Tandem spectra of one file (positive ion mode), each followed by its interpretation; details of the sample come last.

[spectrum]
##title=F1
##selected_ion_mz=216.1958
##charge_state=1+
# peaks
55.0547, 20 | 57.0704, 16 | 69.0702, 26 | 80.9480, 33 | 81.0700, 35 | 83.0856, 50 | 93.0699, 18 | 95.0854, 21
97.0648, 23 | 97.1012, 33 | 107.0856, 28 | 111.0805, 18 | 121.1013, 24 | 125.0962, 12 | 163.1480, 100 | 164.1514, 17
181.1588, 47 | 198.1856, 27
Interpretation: Composition C12H26NO2+; not identified further. It comes off at 216 s.
Fragment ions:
  198.1856 = C12H24NO+ (H2O lost)
  181.1588 = C12H21O+ (H2O + NH3 lost)
  163.1480 = C12H19+ (2 H2O + NH3 lost)
  121.1013 = C9H13+ (C3H13NO2 lost)
  111.0805 = C7H11O+
  107.0856 = C8H11+
  97.1012 = C7H13+
  97.0648 = C6H9O+
  95.0854 = C7H11+
  93.0699 = C7H9+
  83.0856 = C6H11+
  81.0700 = C6H9+
  69.0702 = C5H9+
  57.0704 = C4H9+
  55.0547 = C4H7+

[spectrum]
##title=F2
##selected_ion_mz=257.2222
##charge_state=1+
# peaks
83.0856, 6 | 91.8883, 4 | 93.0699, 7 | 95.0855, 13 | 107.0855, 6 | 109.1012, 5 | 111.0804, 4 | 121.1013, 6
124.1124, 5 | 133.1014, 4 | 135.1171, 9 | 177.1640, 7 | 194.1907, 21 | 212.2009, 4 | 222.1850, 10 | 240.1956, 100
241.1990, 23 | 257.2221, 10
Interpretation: Likely formula C14H28N2O2 ([M+H]+, ion C14H29N2O2+). Likely class: Fatty Acyls. It comes off at 219 s.
Possible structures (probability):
  tetradecanediamide, NC(=O)CCCCCCCCCCCCC(N)=O as [M+H]+: 0.44
  13-cyanotridecanoic acid, N#CCCCCCCCCCCCCC(=O)O as [M+NH4]+: 0.07
  not listed: 0.49
Fragment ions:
  257.2221 = C14H29N2O2+ (precursor)
  240.1956 = C14H26NO2+ (NH3 lost)
  222.1850 = C14H24NO+ (H2O + NH3 lost)
  212.2009 = C13H26NO+ (CH3NO lost)
  194.1907 = C13H24N+ (CH5NO2 lost)
  177.1640 = C13H21+ (CH8N2O2 lost)
  135.1171 = C10H15+
  124.1124 = C8H14N+
  121.1013 = C9H13+
  109.1012 = C8H13+
  107.0855 = C8H11+
  95.0855 = C7H11+
  93.0699 = C7H9+
  83.0856 = C6H11+

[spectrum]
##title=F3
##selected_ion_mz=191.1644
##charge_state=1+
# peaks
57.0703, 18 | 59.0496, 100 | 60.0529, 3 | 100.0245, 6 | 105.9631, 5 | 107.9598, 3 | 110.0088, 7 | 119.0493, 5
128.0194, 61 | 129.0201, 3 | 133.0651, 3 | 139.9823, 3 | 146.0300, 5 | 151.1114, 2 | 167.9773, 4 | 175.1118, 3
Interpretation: Likely formula C10H22O3 ([M+H]+, ion C10H23O3+). Likely class: Organooxygen compounds. It comes off at 220 s.
Possible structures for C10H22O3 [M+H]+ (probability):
  1-(1-butoxypropan-2-yloxy)propan-2-ol, CCCCOCC(C)OCC(C)O: 0.27
  2-(2-butoxypropoxy)propan-1-ol, CCCCOC(C)COC(C)CO: 0.05
  3-(3-butoxypropoxy)propan-1-ol, CCCCOCCCOCCCO (in silico): 0.03
  1-(2-butoxypropoxy)propan-2-ol, CCCCOC(C)COCC(C)O: 0.03
  not listed: 0.62
Fragment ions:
  59.0496 = C3H7O+
  57.0703 = C4H9+

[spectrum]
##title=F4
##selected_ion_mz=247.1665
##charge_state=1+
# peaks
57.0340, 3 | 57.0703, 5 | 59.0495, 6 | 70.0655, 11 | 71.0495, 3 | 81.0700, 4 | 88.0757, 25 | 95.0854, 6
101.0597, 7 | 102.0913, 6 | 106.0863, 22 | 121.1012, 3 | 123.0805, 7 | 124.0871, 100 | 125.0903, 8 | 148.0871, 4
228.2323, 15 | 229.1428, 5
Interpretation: Composition C12H19N6+; not identified further. It comes off at 221 s.
Fragment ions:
  148.0871 = C8H10N3+ (C4H9N3 lost)
  124.0871 = C6H10N3+
  95.0854 = C7H11+
  70.0655 = C4H8N+
  57.0703 = C4H9+

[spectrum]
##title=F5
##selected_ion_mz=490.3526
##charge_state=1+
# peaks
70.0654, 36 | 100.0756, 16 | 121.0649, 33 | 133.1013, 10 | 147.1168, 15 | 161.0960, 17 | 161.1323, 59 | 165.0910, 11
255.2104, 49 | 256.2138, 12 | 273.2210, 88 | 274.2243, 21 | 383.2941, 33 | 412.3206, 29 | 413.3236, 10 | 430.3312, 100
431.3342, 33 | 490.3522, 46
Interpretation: Composition C29H48NO5+; not identified further. It comes off at 224 s.
Fragment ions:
  490.3522 = C29H48NO5+ (precursor)
  430.3312 = C27H44NO3+ (C2H4O2 lost)
  412.3206 = C27H42NO2+ (C2H6O3 lost)
  383.2941 = C26H39O2+
  273.2210 = C19H29O+
  255.2104 = C19H27+
  165.0910 = C10H13O2+
  161.1323 = C12H17+
  161.0960 = C11H13O+
  147.1168 = C11H15+
  133.1013 = C10H13+
  121.0649 = C8H9O+
  100.0756 = C5H10NO+
  70.0654 = C4H8N+

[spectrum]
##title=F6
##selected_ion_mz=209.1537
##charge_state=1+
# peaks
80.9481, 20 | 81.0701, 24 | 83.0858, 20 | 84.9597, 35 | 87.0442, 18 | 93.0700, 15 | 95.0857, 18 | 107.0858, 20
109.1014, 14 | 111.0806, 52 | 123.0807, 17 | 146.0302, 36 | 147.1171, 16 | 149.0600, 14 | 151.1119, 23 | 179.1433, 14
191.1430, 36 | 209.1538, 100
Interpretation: Likely formula C13H20O2 ([M+H]+, ion C13H21O2+). It comes off at 227 s.
Fragment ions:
  209.1538 = C13H21O2+ (precursor)
  191.1430 = C13H19O+ (H2O lost)
  179.1433 = C12H19O+ (CH2O lost)
  151.1119 = C10H15O+ (C3H6O lost)
  147.1171 = C11H15+ (C2H6O2 lost)
  123.0807 = C8H11O+ (C5H10O lost)
  111.0806 = C7H11O+ (C6H10O lost)
  109.1014 = C8H13+
  107.0858 = C8H11+
  95.0857 = C7H11+
  93.0700 = C7H9+
  87.0442 = C4H7O2+
  83.0858 = C6H11+
  81.0701 = C6H9+

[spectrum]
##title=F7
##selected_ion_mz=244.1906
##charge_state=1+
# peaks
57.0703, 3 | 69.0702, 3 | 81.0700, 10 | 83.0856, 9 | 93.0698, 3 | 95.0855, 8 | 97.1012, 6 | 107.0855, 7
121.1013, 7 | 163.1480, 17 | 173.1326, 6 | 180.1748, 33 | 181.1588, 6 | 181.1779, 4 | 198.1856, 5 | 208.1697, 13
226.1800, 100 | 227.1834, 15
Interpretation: Likely formula C13H25NO3 ([M+H]+, ion C13H26NO3+). Likely class: Fatty Acyls. It comes off at 227 s.
Possible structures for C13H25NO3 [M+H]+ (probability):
  13-amino-13-oxotridecanoic acid, NC(=O)CCCCCCCCCCCC(=O)O (in silico): 0.21
  not listed: 0.79
Fragment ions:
  226.1800 = C13H24NO2+ (H2O lost)
  208.1697 = C13H22NO+ (2 H2O lost)
  198.1856 = C12H24NO+ (CH2O2 lost)
  181.1588 = C12H21O+ (CH5NO2 lost)
  180.1748 = C12H22N+ (CH2O2 + H2O lost)
  173.1326 = C13H17+ (H9NO3 lost)
  163.1480 = C12H19+ (CH7NO3 lost)
  121.1013 = C9H13+
  107.0855 = C8H11+
  97.1012 = C7H13+
  95.0855 = C7H11+
  83.0856 = C6H11+
  81.0700 = C6H9+

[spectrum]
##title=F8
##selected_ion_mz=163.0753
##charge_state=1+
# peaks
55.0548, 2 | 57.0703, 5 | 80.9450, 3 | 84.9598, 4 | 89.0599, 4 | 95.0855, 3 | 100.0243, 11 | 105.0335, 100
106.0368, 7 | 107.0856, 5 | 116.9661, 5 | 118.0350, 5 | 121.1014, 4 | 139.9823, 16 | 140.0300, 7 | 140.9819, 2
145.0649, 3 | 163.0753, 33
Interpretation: Composition C10H11O2+; not identified further. Possibly formed in the source. It comes off at 229 s.
Fragment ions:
  163.0753 = C10H11O2+ (precursor)
  107.0856 = C8H11+ (C2O2 lost)
  105.0335 = C7H5O+ (C3H6O lost)

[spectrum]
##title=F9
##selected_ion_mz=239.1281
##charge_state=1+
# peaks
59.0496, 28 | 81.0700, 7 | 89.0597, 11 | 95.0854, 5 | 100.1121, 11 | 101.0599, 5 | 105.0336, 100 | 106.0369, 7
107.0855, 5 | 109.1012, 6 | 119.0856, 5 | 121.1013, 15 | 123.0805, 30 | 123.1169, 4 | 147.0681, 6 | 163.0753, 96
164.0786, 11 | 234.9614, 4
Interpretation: Likely formula C13H18O4 ([M+H]+, ion C13H19O4+). It comes off at 231 s.
Possible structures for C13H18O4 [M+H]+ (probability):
  2-[2-(2-methoxyethoxy)ethoxy]-1-phenylethanone, COCCOCCOCC(=O)c1ccccc1: 0.14
  1-(2-hydroxypropoxy)propan-2-yl benzoate, CC(O)COCC(C)OC(=O)c1ccccc1: 0.09
  not listed: 0.77
Fragment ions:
  163.0753 = C10H11O2+ (C3H8O2 lost)
  123.1169 = C9H15+
  123.0805 = C8H11O+
  121.1013 = C9H13+
  119.0856 = C9H11+
  109.1012 = C8H13+
  107.0855 = C8H11+
  105.0336 = C7H5O+
  101.0599 = C5H9O2+
  95.0854 = C7H11+
  89.0597 = C4H9O2+
  81.0700 = C6H9+
  59.0496 = C3H7O+

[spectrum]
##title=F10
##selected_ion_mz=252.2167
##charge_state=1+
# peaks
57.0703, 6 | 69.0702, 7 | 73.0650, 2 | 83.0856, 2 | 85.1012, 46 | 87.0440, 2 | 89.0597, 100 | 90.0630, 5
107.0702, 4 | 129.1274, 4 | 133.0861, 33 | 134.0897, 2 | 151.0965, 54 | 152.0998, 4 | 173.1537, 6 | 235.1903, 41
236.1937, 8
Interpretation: Likely formula C12H26O4 ([M+NH4]+, ion C12H30NO4+). Likely class: Organooxygen compounds. It comes off at 236 s.
Possible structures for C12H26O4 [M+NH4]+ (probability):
  2-[2-(2-hexoxyethoxy)ethoxy]ethanol, CCCCCCOCCOCCOCCO: 0.43
  2-[2-[2-(4-methylpentoxy)ethoxy]ethoxy]ethanol, CC(C)CCCOCCOCCOCCO: 0.16
  not listed: 0.41
Fragment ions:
  235.1903 = C12H27O4+ (NH3 lost)
  173.1537 = C10H21O2+ (C2H9NO2 lost)
  151.0965 = C6H15O4+
  133.0861 = C6H13O3+
  89.0597 = C4H9O2+
  85.1012 = C6H13+
  69.0702 = C5H9+
  57.0703 = C4H9+

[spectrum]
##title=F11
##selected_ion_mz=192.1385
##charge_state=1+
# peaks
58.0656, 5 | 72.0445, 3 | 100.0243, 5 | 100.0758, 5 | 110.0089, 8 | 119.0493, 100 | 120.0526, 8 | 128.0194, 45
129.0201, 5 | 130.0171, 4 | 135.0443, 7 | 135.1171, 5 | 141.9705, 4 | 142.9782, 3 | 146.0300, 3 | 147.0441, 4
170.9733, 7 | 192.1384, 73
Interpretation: Composition C12H18NO+; not identified further. Likely class: Benzene and substituted derivatives. It comes off at 238 s.
Fragment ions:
  192.1384 = C12H18NO+ (precursor)
  135.1171 = C10H15+ (C2H3NO lost)
  119.0493 = C8H7O+ (C4H11N lost)
  100.0758 = C5H10NO+ (C7H8 lost)
  58.0656 = C3H8N+

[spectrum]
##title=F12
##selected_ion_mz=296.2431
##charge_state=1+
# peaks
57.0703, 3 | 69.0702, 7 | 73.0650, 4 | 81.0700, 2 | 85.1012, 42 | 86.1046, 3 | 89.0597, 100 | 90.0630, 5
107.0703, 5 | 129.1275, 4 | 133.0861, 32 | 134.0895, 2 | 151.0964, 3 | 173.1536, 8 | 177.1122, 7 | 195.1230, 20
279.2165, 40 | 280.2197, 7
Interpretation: Likely formula C14H30O5 ([M+NH4]+, ion C14H34NO5+). It comes off at 239 s.
Possible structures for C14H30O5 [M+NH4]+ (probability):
  2-[2-[2-[2-(4-methylpentoxy)ethoxy]ethoxy]ethoxy]ethanol, CC(C)CCCOCCOCCOCCOCCO: 0.12
  2-[2-[2-[2-(3-methylpentoxy)ethoxy]ethoxy]ethoxy]ethanol, CCC(C)CCOCCOCCOCCOCCO: 0.05
  2-[2-[2-(2-hexoxyethoxy)ethoxy]ethoxy]ethanol, CCCCCCOCCOCCOCCOCCO (in silico): 0.04
  not listed: 0.79
Fragment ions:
  279.2165 = C14H31O5+ (NH3 lost)
  195.1230 = C8H19O5+
  133.0861 = C6H13O3+
  129.1275 = C8H17O+
  107.0703 = C4H11O3+
  89.0597 = C4H9O2+
  85.1012 = C6H13+
  69.0702 = C5H9+

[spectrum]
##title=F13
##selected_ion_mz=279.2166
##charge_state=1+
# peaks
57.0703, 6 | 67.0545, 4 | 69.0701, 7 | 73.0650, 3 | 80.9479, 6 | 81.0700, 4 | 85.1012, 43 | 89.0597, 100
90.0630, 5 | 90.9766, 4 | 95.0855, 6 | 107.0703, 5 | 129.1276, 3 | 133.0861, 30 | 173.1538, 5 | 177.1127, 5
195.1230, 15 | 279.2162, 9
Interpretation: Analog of Tetraethyleneglycol monobutyl ether (CCCCOCCOCCOCCOCCO); mass difference +28.0313, +C2H4. (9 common, 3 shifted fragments) Likely C14H30O5, observed as [M+H]+. The link is tentative. Co-elutes with F12, which gives this ion as a fragment: possibly formed in the source. It comes off at 239 s.
Fragment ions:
  279.2162 = C14H31O5+ (precursor)
  195.1230 = C8H19O5+ (C6H12 lost)
  177.1127 = C8H17O4+
  173.1538 = C10H21O2+
  133.0861 = C6H13O3+
  129.1276 = C8H17O+
  107.0703 = C4H11O3+
  89.0597 = C4H9O2+
  85.1012 = C6H13+
  73.0650 = C4H9O+
  57.0703 = C4H9+

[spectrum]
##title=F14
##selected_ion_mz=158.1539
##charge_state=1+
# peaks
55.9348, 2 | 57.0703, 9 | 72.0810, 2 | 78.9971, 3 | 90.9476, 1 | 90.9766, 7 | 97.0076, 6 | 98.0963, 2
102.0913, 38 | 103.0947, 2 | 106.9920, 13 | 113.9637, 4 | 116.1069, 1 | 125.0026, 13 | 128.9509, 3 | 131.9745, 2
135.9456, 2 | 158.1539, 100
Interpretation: Composition C9H20NO+; not identified further. It comes off at 245 s.
Fragment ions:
  158.1539 = C9H20NO+ (precursor)
  102.0913 = C5H12NO+ (C4H8 lost)
  98.0963 = C6H12N+ (C3H8O lost)
  72.0810 = C4H10N+ (C5H10O lost)
  57.0703 = C4H9+

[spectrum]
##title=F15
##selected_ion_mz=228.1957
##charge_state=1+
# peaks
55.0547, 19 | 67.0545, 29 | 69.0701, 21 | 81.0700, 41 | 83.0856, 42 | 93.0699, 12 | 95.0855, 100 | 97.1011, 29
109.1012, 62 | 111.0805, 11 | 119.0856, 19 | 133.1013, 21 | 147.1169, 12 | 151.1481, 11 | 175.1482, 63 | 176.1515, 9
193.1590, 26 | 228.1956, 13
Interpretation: Composition C13H26NO2+; not identified further. It comes off at 251 s.
Fragment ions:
  228.1956 = C13H26NO2+ (precursor)
  193.1590 = C13H21O+ (H2O + NH3 lost)
  175.1482 = C13H19+ (2 H2O + NH3 lost)
  151.1481 = C11H19+ (C2H7NO2 lost)
  147.1169 = C11H15+ (C2H11NO2 lost)
  133.1013 = C10H13+ (C3H13NO2 lost)
  119.0856 = C9H11+
  111.0805 = C7H11O+
  109.1012 = C8H13+
  97.1011 = C7H13+
  95.0855 = C7H11+
  93.0699 = C7H9+
  83.0856 = C6H11+
  81.0700 = C6H9+
  69.0701 = C5H9+
  67.0545 = C5H7+
  55.0547 = C4H7+

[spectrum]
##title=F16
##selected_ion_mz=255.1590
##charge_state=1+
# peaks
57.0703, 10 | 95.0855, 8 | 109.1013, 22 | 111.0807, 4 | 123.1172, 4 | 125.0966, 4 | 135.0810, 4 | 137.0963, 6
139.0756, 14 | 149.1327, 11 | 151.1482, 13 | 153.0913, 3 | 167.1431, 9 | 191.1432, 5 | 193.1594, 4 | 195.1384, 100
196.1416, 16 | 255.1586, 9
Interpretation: Composition C14H23O4+; not identified further. It comes off at 253 s.
Fragment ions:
  255.1586 = C14H23O4+ (precursor)
  195.1384 = C12H19O2+ (C2H4O2 lost)
  191.1432 = C13H19O+ (CH2O2 + H2O lost)
  167.1431 = C11H19O+ (C3H4O3 lost)
  151.1482 = C11H19+
  149.1327 = C11H17+
  139.0756 = C8H11O2+
  137.0963 = C9H13O+
  135.0810 = C9H11O+
  125.0966 = C8H13O+
  109.1013 = C8H13+
  95.0855 = C7H11+
  57.0703 = C4H9+

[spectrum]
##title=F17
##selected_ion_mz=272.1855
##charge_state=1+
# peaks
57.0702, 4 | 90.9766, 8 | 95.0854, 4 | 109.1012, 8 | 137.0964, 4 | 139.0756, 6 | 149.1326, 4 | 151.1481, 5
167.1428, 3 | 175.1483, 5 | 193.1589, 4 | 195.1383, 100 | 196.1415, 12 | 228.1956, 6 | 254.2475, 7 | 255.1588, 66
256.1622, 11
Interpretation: Composition C14H26NO4+; not identified further. It comes off at 256 s.
Fragment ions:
  255.1588 = C14H23O4+ (NH3 lost)
  228.1956 = C13H26NO2+ (CO2 lost)
  195.1383 = C12H19O2+ (C2H7NO2 lost)
  193.1589 = C13H21O+ (CH5NO3 lost)
  175.1483 = C13H19+ (CH7NO4 lost)
  151.1481 = C11H19+
  149.1326 = C11H17+
  139.0756 = C8H11O2+
  137.0964 = C9H13O+
  109.1012 = C8H13+

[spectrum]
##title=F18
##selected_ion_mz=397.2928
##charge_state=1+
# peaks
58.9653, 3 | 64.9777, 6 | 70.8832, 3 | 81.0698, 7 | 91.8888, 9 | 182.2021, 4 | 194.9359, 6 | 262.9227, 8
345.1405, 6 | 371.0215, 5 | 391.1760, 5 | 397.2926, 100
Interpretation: No confident match or formula. It comes off at 261 s.

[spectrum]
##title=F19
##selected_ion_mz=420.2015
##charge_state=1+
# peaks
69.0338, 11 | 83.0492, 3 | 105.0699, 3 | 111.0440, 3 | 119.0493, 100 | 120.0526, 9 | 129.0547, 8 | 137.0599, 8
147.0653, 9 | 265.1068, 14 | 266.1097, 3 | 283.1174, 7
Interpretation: Likely formula C22H26O7 ([M+NH4]+, ion C22H30NO7+). Likely class: Benzene and substituted derivatives. It comes off at 263 s.
Fragment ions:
  283.1174 = C14H19O6+
  265.1068 = C14H17O5+
  147.0653 = C6H11O4+
  137.0599 = C8H9O2+
  129.0547 = C6H9O3+
  119.0493 = C8H7O+
  69.0338 = C4H5O+

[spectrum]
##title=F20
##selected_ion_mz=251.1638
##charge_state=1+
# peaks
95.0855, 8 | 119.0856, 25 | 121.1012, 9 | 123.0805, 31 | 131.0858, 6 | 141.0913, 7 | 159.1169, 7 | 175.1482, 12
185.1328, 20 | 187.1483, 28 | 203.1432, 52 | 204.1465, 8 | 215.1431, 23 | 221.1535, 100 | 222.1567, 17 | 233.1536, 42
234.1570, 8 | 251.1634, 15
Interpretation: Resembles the [M+H]+ spectrum of a known compound (CC(C(=O)O)=C1CCC2(C)CCC(O)C(C)C2C1=O, m/z 267.1591); the precursor differs by -O. (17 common, 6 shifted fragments) Formula C15H22O3, [M+H]+. The link is tentative. It comes off at 265 s.
Fragment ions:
  251.1634 = C15H23O3+ (precursor)
  233.1536 = C15H21O2+ (H2O lost)
  221.1535 = C14H21O2+ (CH2O lost)
  215.1431 = C15H19O+ (2 H2O lost)
  203.1432 = C14H19O+ (CH4O2 lost)
  187.1483 = C14H19+ (CH2O2 + H2O lost)
  185.1328 = C14H17+ (CH6O3 lost)
  175.1482 = C13H19+ (C2H4O3 lost)
  159.1169 = C12H15+ (C3H8O3 lost)
  131.0858 = C10H11+
  123.0805 = C8H11O+
  121.1012 = C9H13+
  119.0856 = C9H11+
  95.0855 = C7H11+

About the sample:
Organism or sample type: Homo sapiens
Instrument: Q Exactive
Clinical group: schizophrenia
Method: positive mode, Q Exactive
Material: stool
Project: Schizophrenia and aging study
